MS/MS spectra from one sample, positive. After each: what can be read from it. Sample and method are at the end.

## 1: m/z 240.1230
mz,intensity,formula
89.061,28,
115.075,48,C6H11O2+
125.023,46,C6H5O3+
125.060,34,
139.039,40,C7H7O3+
139.076,32,
142.050,45,C6H8NO3+ loss of C6H10O
153.091,103,C9H13O2+ loss of C3H5NO2
180.102,33,
181.085,61,C10H13O3+ loss of C2H5NO
196.041,30,
198.113,999,C10H16NO3+ loss of C2H2O
199.097,26,
199.116,197,
ID: C12H18NO4+; most likely C12H17NO4 as [M+H]+. No structure assigned. Estimated probability 0.96. It comes off at 61 s.

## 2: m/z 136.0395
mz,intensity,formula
53.039,68,C4H5+ loss of C3HNO2
79.054,75,
80.050,139,C5H6N+ loss of C2O2
81.034,68,C5H5O+ loss of C2HNO
81.070,75,
91.054,63,
94.029,36,C5H4NO+ loss of C2H2O
107.049,52,
108.044,280,C6H6NO+ loss of CO
109.029,402,C6H5O2+ loss of HCN
109.065,49,
119.049,47,
127.039,125,
136.039,999,C7H6NO2+ precursor
ID: The ion is C7H6NO2+. Estimated probability 0.98. It comes off at 61 s.

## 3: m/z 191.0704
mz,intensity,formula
91.054,11,
93.070,10,
121.065,204,C8H9O+ loss of C3H2O2
135.080,31,C9H11O+ loss of C2O2
145.065,11,
151.039,13,
162.055,14,
163.075,393,C10H11O2+ loss of CO
164.079,22,
167.977,11,
174.016,17,
174.055,64,
176.047,32,
191.070,999,C11H11O3+ precursor
ID: The ion is C11H11O3+. Estimated probability 1.00. It comes off at 64 s.

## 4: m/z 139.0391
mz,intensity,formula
65.039,106,C5H5+ loss of C2H2O3
67.054,84,C5H7+ loss of C2O3
80.049,138,
83.049,314,C5H7O+ loss of C2O2
93.034,113,C6H5O+ loss of CH2O2
93.070,169,
95.049,98,C6H7O+ loss of CO2
97.028,90,C5H5O2+ loss of C2H2O
97.065,155,
111.044,509,C6H7O2+ loss of CO
111.080,83,
120.044,194,
121.028,999,C7H5O2+ loss of H2O
139.039,660,C7H7O3+ precursor
ID: The ion is C7H7O3+. Estimated probability 0.99. It comes off at 64 s.

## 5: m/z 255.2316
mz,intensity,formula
57.070,999,C4H9+
69.070,719,C5H9+
71.086,619,C5H11+
81.070,722,C6H9+
83.086,910,C6H11+
95.049,727,C6H7O+
95.086,912,C7H11+
97.101,652,C7H13+
107.086,594,C8H11+
113.060,873,C6H9O2+
135.117,640,C10H15+
150.019,675,
179.070,909,
197.081,656,
ID: The ion is C16H31O2+. Estimated probability 1.00. It comes off at 65 s.

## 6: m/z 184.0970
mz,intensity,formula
80.050,435,C5H6N+
81.070,58,C6H9+
95.086,59,C7H11+ loss of C2H3NO3
122.060,933,C7H8NO+ loss of C2H6O2
123.044,55,C7H7O2+ loss of C2H7NO
124.039,187,C6H6NO2+ loss of C3H8O
125.060,297,C7H9O2+ loss of C2H5NO
128.107,68,C7H14NO+ loss of C2O2
139.075,388,C8H11O2+ loss of CH3NO
140.071,84,C7H10NO2+ loss of C2H4O
166.050,65,
166.086,115,C9H12NO2+ loss of H2O
167.070,235,C9H11O3+ loss of NH3
184.097,999,C9H14NO3+ precursor
ID: The ion is C9H14NO3+. Estimated probability 0.99. It comes off at 65 s.

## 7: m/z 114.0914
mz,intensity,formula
67.054,41,C5H7+ loss of CH5NO
68.050,22,C4H6N+ loss of C2H6O
69.034,60,C4H5O+ loss of C2H7N
69.070,153,C5H9+ loss of CH3NO
71.049,60,C4H7O+ loss of C2H5N
72.081,36,C4H10N+ loss of C2H2O
72.937,75,
73.065,21,C4H9O+ loss of C2H3N
79.054,63,C6H7+ loss of H2O + NH3
90.948,50,
95.049,22,
96.081,41,C6H10N+ loss of H2O
97.065,39,C6H9O+ loss of NH3
114.091,999,C6H12NO+ precursor
ID: The ion is C6H12NO+. Estimated probability 1.00. It comes off at 66 s.

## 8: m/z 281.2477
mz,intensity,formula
55.055,377,C4H7+
57.070,315,C4H9+
69.070,950,C5H9+
81.070,592,C6H9+
83.086,899,C6H11+
95.086,659,C7H11+
97.101,999,C7H13+
109.101,422,C8H13+
111.117,475,C8H15+
133.101,371,C10H13+
147.117,329,C11H15+
161.133,293,
245.227,768,C18H29+ loss of 2 H2O
263.237,558,C18H31O+ loss of H2O
ID: The ion is C18H33O2+. Class: Fatty Acyls. Estimated probability 1.00. It comes off at 68 s.

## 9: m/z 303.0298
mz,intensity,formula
113.060,104,C6H9O2+
118.065,200,C8H8N+
130.065,150,C9H8N+
146.060,207,C9H8NO+
158.060,255,C10H8NO+
162.079,105,C9H10N2O+•
163.087,228,C9H11N2O+
175.087,141,C10H11N2O+
176.071,156,C10H10NO2+
206.037,152,C11H9ClNO+ loss of CH4ClNO2
219.032,200,C11H8ClN2O+ loss of CH5ClO2
255.009,175,C11H9Cl2N2O+ loss of CH4O2
273.019,999,C11H11Cl2N2O2+ loss of CH2O
285.019,560,C12H11Cl2N2O2+ loss of H2O
ID: C12H13Cl2N2O3+; most likely C12H12Cl2N2O3 as [M+H]+. No structure assigned. Estimated probability 0.92. It comes off at 69 s.

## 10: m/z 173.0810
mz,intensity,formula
67.054,667,C5H7+
71.049,513,C4H7O+
81.070,222,C6H9+ loss of C2H4O4
85.065,158,C5H9O+ loss of C3H4O3
95.049,175,C6H7O+ loss of C2H6O3
109.065,253,C7H9O+ loss of CH2O2 + H2O
109.101,999,
113.060,838,C6H9O2+ loss of C2H4O2
127.075,434,C7H11O2+ loss of CH2O2
137.060,243,C8H9O2+ loss of 2 H2O
146.060,319,
150.014,209,
155.070,150,C8H11O3+ loss of H2O
173.080,112,C8H13O4+ precursor
ID: Formula only (level 4): ion C8H13O4+; adduct uncertain. It comes off at 71 s.

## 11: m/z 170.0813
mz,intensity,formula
69.070,548,C5H9+
81.070,346,C6H9+ loss of C2H3NO3
86.096,459,C5H12N+ loss of C3O3
89.071,479,
97.065,677,C6H9O+ loss of C2H3NO2
109.029,356,C6H5O2+ loss of C2H7NO
109.065,343,C7H9O+ loss of CH3NO2
111.044,657,C6H7O2+ loss of C2H5NO
123.044,335,C7H7O2+ loss of CH5NO
125.060,495,C7H9O2+ loss of CH3NO
151.075,382,
152.034,382,
153.055,324,C8H9O3+ loss of NH3
170.080,999,C8H12NO3+ precursor
ID: The ion is C8H12NO3+. Estimated probability 1.00. It comes off at 74 s.

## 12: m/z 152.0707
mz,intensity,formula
79.054,25,
107.049,22,
107.086,20,
110.060,999,C6H8NO+ loss of C2H2O
111.044,32,
111.063,40,
121.028,153,C7H5O2+ loss of CH5N
125.060,22,
135.092,28,
152.070,106,C8H10NO2+ precursor
ID: The ion is C8H10NO2+. Estimated probability 1.00. It comes off at 75 s.

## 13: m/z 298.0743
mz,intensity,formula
71.086,62,C5H11+
81.070,80,C6H9+
95.086,80,C7H11+
130.065,80,C9H8N+
173.083,74,
176.071,82,C10H10NO2+
206.064,396,C11H12NOS+ loss of C2H4O4
208.097,178,C11H14NO3+ loss of C2H2O2S
210.058,65,C10H12NO2S+ loss of C3H4O3
234.058,55,C12H12NO2S+ loss of CH2O2 + H2O
252.069,999,C12H14NO3S+ loss of CH2O2
253.072,94,
279.232,75,
298.074,457,C13H16NO5S+ precursor
ID: C13H16NO5S+; most likely C13H15NO5S as [M+H]+. No structure assigned. Estimated probability 0.91. It comes off at 75 s.

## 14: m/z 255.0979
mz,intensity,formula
57.070,58,C4H9+
69.070,59,C5H9+
110.060,75,C6H8NO+
131.073,376,C9H9N+•
132.057,59,
160.063,63,
165.066,999,C8H9N2O2+ loss of C3H6O3
173.084,208,
177.066,272,C9H9N2O2+ loss of C2H6O3
194.080,58,C10H12NO3+ loss of CH3NO2
195.077,639,C9H11N2O3+ loss of C2H4O2
207.077,147,C10H11N2O3+ loss of CH4O2
219.078,81,
237.087,557,C11H13N2O4+ loss of H2O
ID: The ion is C11H15N2O5+. Class: Benzene and substituted derivatives. Estimated probability 1.00. It comes off at 77 s.

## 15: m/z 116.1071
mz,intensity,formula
57.034,70,C3H5O+ loss of C3H9N
57.070,270,C4H9+ loss of C2H5NO
60.045,43,C2H6NO+ loss of C4H8
69.034,62,
69.070,177,C5H9+ loss of CH5NO
70.065,181,C4H8N+ loss of C2H6O
70.073,37,
71.049,80,C4H7O+ loss of C2H7N
73.065,38,C4H9O+ loss of C2H5N
88.076,41,C4H10NO+ loss of C2H4
97.065,41,
98.060,40,
98.097,70,C6H12N+ loss of H2O
116.107,999,C6H14NO+ precursor
ID: The ion is C6H14NO+. Estimated probability 1.00. It comes off at 77 s.

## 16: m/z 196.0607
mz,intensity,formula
87.008,36,
108.044,58,C6H6NO+ loss of C3H4O3
110.060,343,C6H8NO+ loss of C3H2O3
132.044,45,C8H6NO+ loss of CH2O2 + H2O
136.039,944,C7H6NO2+ loss of C2H4O2
137.043,32,
137.060,51,C8H9O2+ loss of CHNO2
154.050,109,C7H8NO3+ loss of C2H2O
160.039,48,C9H6NO2+ loss of 2 H2O
165.088,223,
178.050,999,C9H8NO3+ loss of H2O
178.085,76,
179.053,47,
196.060,137,C9H10NO4+ precursor
ID: C9H10NO4+; most likely C9H9NO4 as [M+H]+. No structure assigned. Estimated probability 1.00. It comes off at 80 s.

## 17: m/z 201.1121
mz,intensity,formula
79.054,296,C6H7+
93.070,248,C7H9+
95.086,78,C7H11+
109.101,169,C8H13+ loss of C2H4O4
119.086,222,C9H11+ loss of CH6O4
121.065,100,C8H9O+ loss of C2H8O3
121.101,214,C9H13+ loss of CH4O4
123.044,92,C7H7O2+ loss of C3H10O2
123.080,147,C8H11O+ loss of C2H6O3
137.096,263,C9H13O+ loss of CH2O2 + H2O
147.080,217,C10H11O+ loss of 3 H2O
165.091,999,C10H13O2+ loss of 2 H2O
183.102,538,C10H15O3+ loss of H2O
201.112,606,C10H17O4+ precursor
ID: C10H17O4+; most likely C10H16O4 as [M+H]+. No structure assigned. Estimated probability 0.92. It comes off at 80 s.

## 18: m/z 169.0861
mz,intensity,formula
79.054,259,C6H7+ loss of C3H6O3
81.070,383,C6H9+ loss of C3H4O3
85.028,290,C4H5O2+ loss of C5H8O
95.086,227,C7H11+ loss of C2H2O3
109.028,794,C6H5O2+ loss of C3H8O
109.065,709,C7H9O+ loss of C2H4O2
123.044,608,C7H7O2+ loss of C2H6O
123.080,610,C8H11O+ loss of CH2O2
127.039,298,C6H7O3+ loss of C3H6
141.055,369,C7H9O3+ loss of C2H4
151.039,278,
151.075,787,C9H11O2+ loss of H2O
152.034,258,
169.086,999,C9H13O3+ precursor
ID: Level 4: C9H12O3 | [M+H]+. It comes off at 81 s.

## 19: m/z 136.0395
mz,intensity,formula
53.039,47,C4H5+ loss of C3HNO2
79.054,81,
80.049,39,C5H6N+ loss of C2O2
81.034,80,C5H5O+ loss of C2HNO
81.070,45,
91.054,73,
93.070,36,
107.049,65,
108.044,576,C6H6NO+ loss of CO
109.028,344,C6H5O2+ loss of HCN
109.065,38,
119.049,70,
127.039,117,
136.039,999,C7H6NO2+ precursor
ID: The ion is C7H6NO2+. Estimated probability 0.98. It comes off at 82 s.

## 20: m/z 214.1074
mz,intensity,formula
57.070,108,C4H9+
70.065,104,C4H8N+
85.065,76,C5H9O+
86.096,100,C5H12N+
119.086,57,C9H11+ loss of CH5NO4
151.073,340,
154.032,105,
154.086,62,C8H12NO2+ loss of C2H4O2
169.097,122,
172.043,187,
172.097,999,C8H14NO3+ loss of C2H2O
196.097,110,C10H14NO3+ loss of H2O
197.094,84,
214.107,288,C10H16NO4+ precursor
ID: The ion is C10H16NO4+. Estimated probability 0.99. It comes off at 83 s.

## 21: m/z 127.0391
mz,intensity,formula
53.039,40,C4H5+ loss of C2H2O3
71.049,24,C4H7O+ loss of C2O2
81.034,345,C5H5O+ loss of CH2O2
81.070,73,
82.037,18,
82.065,24,
85.028,24,C4H5O2+ loss of C2H2O
85.051,26,
85.065,23,
99.044,18,C5H7O2+ loss of CO
109.028,315,C6H5O2+ loss of H2O
109.065,31,
110.032,19,
127.039,999,C6H7O3+ precursor
ID: The ion is C6H7O3+. Estimated probability 1.00. It comes off at 87 s.

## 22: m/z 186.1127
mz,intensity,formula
57.070,999,C4H9+
79.054,125,C6H7+
81.070,180,C6H9+
85.028,500,C4H5O2+
85.065,143,C5H9O+
93.070,86,C7H9+ loss of C2H7NO3
102.055,921,C4H8NO2+ loss of C5H8O
102.091,987,C5H12NO+ loss of C4H4O2
107.086,77,C8H11+ loss of CH5NO3
121.101,140,
123.080,125,C8H11O+ loss of CH5NO2
125.060,91,C7H9O2+ loss of C2H7NO
167.107,94,
169.086,78,C9H13O3+ loss of NH3
ID: The ion is C9H16NO3+. Estimated probability 0.96. It comes off at 87 s.

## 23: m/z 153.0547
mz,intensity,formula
79.054,201,C6H7+ loss of C2H2O3
81.070,126,C6H9+ loss of C2O3
83.049,72,C5H7O+ loss of C3H2O2
97.028,52,C5H5O2+ loss of C3H4O
107.049,110,C7H7O+ loss of CH2O2
107.086,70,
110.060,919,
111.044,84,C6H7O2+ loss of C2H2O
111.063,122,
125.023,999,C6H5O3+ loss of C2H4
135.044,384,C8H7O2+ loss of H2O
135.092,456,
136.039,47,
153.055,242,C8H9O3+ precursor
ID: The ion is C8H9O3+. Estimated probability 1.00. It comes off at 90 s.

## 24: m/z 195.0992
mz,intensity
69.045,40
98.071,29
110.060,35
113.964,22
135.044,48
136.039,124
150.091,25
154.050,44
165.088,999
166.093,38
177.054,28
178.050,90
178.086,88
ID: Unassigned. It comes off at 92 s.

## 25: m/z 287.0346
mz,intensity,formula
113.060,999,C6H9O2+
116.071,96,C5H10NO2+
118.065,605,C8H8N+
134.084,80,
142.086,115,C7H12NO2+
165.055,142,
166.042,81,C9H9ClN+
177.102,134,C10H13N2O+
191.037,126,C10H8ClN2+ loss of C2H5ClO2
227.014,147,C10H9Cl2N2+ loss of C2H4O2
233.048,85,C12H10ClN2O+ loss of H3ClO
245.024,410,C10H11Cl2N2O+ loss of C2H2O
269.024,174,C12H11Cl2N2O+ loss of H2O
287.034,862,C12H13Cl2N2O2+ precursor
ID: Ion formula probably C12H13Cl2N2O2+. Estimated probability 0.82. It comes off at 93 s.

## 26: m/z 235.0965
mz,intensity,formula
81.070,70,C6H9+
95.086,77,C7H11+
161.096,162,C11H13O+ loss of C2H2O3
174.067,91,
175.075,282,C11H11O2+ loss of C2H4O2
185.060,150,C12H9O2+ loss of CH6O2
189.091,336,C12H13O2+ loss of CH2O2
191.070,176,C11H11O3+ loss of C2H4O
193.049,392,C10H9O4+ loss of C3H6
203.997,69,
207.065,82,C11H11O4+ loss of C2H4
217.086,999,C13H13O3+ loss of H2O
218.090,74,
235.096,623,C13H15O4+ precursor
ID: C13H15O4+; most likely C13H14O4 as [M+H]+. No structure assigned. Estimated probability 0.81. It comes off at 93 s.

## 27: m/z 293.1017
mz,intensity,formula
201.091,79,C13H13O2+ loss of C2H4O4
207.024,52,
209.019,134,
213.092,46,C14H13O2+ loss of CH4O4
229.086,224,C14H13O3+ loss of CH2O2 + H2O
231.101,48,C14H15O3+ loss of CH2O3
239.070,62,C15H11O3+ loss of 3 H2O
257.081,999,C15H13O4+ loss of 2 H2O
258.084,89,
270.042,64,
275.091,365,C15H15O5+ loss of H2O
275.201,50,
288.053,101,
293.102,81,C15H17O6+ precursor
ID: Level 3: C15H16O6 | [M+H]+ | Altenuene or isomer | COc1cc(O)c2c(c1)C1=CC(O)C(O)CC1(C)OC2=O. Compound class: Organoheterocyclic compounds / Benzopyrans. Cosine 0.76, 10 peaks. It comes off at 95 s.

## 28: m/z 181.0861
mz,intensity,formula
67.054,90,C5H7+
79.054,120,C6H7+
83.049,82,C5H7O+ loss of C5H6O2
93.070,191,C7H9+ loss of C3H4O3
95.049,234,C6H7O+ loss of C4H6O2
97.028,170,C5H5O2+ loss of C5H8O
107.049,142,C7H7O+ loss of C3H6O2
107.086,155,C8H11+ loss of C2H2O3
117.070,118,C9H9+ loss of CH2O2 + H2O
121.065,999,C8H9O+ loss of C2H4O2
122.068,136,
135.080,569,C9H11O+ loss of CH2O2
163.075,255,C10H11O2+ loss of H2O
181.086,283,C10H13O3+ precursor
ID: The ion is C10H13O3+. Estimated probability 1.00. It comes off at 96 s.

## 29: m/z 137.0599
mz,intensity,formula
53.039,78,C4H5+ loss of C4H4O2
67.054,82,C5H7+ loss of C3H2O2
79.054,65,C6H7+ loss of C2H2O2
81.034,79,C5H5O+ loss of C3H4O
81.070,163,C6H9+ loss of C2O2
91.054,756,C7H7+ loss of CH2O2
92.058,91,
95.049,521,C6H7O+ loss of C2H2O
109.028,483,C6H5O2+ loss of C2H4
109.065,133,C7H9O+ loss of CO
119.049,999,C8H7O+ loss of H2O
120.044,292,
127.039,185,
137.060,429,C8H9O2+ precursor
ID: C8H9O2+; most likely C8H8O2 as [M+H]+. No structure assigned. Estimated probability 0.88. It comes off at 96 s.

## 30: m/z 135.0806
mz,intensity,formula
55.018,99,C3H3O+ loss of C6H8
79.054,503,C6H7+ loss of C3H4O
91.054,705,C7H7+ loss of C2H4O
93.070,88,C7H9+ loss of C2H2O
95.049,55,C6H7O+ loss of C3H4
107.049,797,C7H7O+ loss of C2H4
107.086,175,C8H11+ loss of CO
108.044,47,
108.053,50,
115.054,46,
117.070,157,C9H9+ loss of H2O
123.044,60,
125.060,82,
135.081,999,C9H11O+ precursor
ID: The ion is C9H11O+. Estimated probability 1.00. Possibly an in-source product of scan 28. It comes off at 97 s.

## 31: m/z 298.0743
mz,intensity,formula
81.070,40,C6H9+
95.086,36,
130.065,141,C9H8N+
164.053,57,C9H10NS+
173.084,85,
178.042,66,
206.064,423,C11H12NOS+ loss of C2H4O4
210.058,65,C10H12NO2S+ loss of C3H4O3
234.058,62,C12H12NO2S+ loss of CH2O2 + H2O
252.069,999,C12H14NO3S+ loss of CH2O2
253.072,93,
257.024,124,
279.232,36,
298.074,361,C13H16NO5S+ precursor
ID: C13H16NO5S+; most likely C13H15NO5S as [M+H]+. No structure assigned. Estimated probability 0.73. It comes off at 97 s.

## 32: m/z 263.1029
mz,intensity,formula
67.054,86,C5H7+
81.070,124,C6H9+
91.054,334,C7H7+
95.086,123,C7H11+
109.101,93,
130.065,157,C9H8N+
151.015,76,
175.087,404,C10H11N2O+ loss of C3H4O3
203.082,586,C11H11N2O2+ loss of C2H4O2
221.078,98,
223.094,767,
245.093,999,C13H13N2O3+ loss of H2O
245.226,147,
263.101,82,C13H15N2O4+ precursor
ID: C13H15N2O4+; most likely C13H14N2O4 as [M+H]+. No structure assigned. Class: Carboxylic acids and derivatives. Estimated probability 0.97. It comes off at 98 s.
Possible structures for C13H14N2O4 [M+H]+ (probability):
  46% O=C(O)CC1NC(=O)C(Cc2ccccc2)NC1=O
  54% not listed

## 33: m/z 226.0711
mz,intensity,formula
89.023,62,C3H5O3+
110.060,999,C6H8NO+
135.044,55,C8H7O2+ loss of C2H5NO3
151.073,620,
165.088,760,
172.039,768,C10H6NO2+ loss of 3 H2O
180.065,137,C9H10NO3+ loss of CH2O2
183.065,251,C9H11O4+ loss of HNCO
184.097,71,
190.050,737,C10H8NO3+ loss of 2 H2O
195.099,181,
208.060,607,C10H10NO4+ loss of H2O
208.133,68,
226.071,118,C10H12NO5+ precursor
ID: C10H12NO5+; most likely C10H11NO5 as [M+H]+. No structure assigned. Estimated probability 0.98. It comes off at 98 s.
Possible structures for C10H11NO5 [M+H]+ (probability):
  7% O=C(O)CC(O)C(=O)Nc1ccccc1O (in silico)
  3% O=C(CC(O)C(=O)O)Nc1ccccc1O (in silico)
  90% not listed

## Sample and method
Mass spectrometer: Q Exactive
Preparation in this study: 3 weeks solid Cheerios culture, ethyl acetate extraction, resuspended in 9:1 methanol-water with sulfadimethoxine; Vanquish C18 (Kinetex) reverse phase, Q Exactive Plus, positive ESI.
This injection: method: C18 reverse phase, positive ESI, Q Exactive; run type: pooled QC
Data set: Chemical and Genetic Fungal Diversity
